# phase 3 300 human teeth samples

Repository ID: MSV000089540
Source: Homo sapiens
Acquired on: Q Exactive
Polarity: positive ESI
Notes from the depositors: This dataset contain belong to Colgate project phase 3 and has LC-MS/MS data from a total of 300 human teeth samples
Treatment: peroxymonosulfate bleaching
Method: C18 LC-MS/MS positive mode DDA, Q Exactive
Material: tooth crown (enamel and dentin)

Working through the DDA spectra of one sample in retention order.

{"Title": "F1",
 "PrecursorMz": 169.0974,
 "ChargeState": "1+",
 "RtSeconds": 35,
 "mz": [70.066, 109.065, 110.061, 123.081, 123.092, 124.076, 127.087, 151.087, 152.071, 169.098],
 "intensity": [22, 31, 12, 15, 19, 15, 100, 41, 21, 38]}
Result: Peaks explained: 151.087 C8H11N2O+, 127.087 C6H11N2O+. Composition C8H13N2O2+; not identified further. (p = 1.00)

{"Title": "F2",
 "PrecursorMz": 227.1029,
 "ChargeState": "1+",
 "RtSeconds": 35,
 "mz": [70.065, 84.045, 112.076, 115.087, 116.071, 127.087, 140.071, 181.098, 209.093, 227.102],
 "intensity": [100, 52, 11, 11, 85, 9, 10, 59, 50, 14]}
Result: Composition C10H15N2O4+; not identified further. Class: Carboxylic acids and derivatives. (p = 1.00)

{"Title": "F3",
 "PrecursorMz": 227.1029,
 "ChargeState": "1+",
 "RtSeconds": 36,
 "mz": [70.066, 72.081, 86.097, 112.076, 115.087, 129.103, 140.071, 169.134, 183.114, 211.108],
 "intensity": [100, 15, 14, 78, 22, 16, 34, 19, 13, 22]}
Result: Ion C10H15N2O4+, likely [M+H]+ of C10H14N2O4; structure open. (p = 0.96)

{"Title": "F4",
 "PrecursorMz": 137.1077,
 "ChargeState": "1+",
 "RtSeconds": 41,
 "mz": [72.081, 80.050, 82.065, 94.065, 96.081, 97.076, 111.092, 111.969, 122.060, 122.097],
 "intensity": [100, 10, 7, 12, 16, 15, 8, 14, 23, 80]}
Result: Main product ions: 97.076 C5H9N2+, 96.081 C6H10N+, 72.081 C4H10N+. Composition C8H13N2+; not identified further. (p = 0.95)

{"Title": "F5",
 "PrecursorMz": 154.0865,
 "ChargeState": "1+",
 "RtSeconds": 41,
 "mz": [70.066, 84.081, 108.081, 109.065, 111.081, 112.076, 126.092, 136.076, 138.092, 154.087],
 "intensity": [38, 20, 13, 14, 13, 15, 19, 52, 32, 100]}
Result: Peaks explained: 136.076 C8H10NO+, 84.081 C5H10N+, 70.066 C4H8N+. Composition C8H12NO2+; not identified further. (p = 1.00)
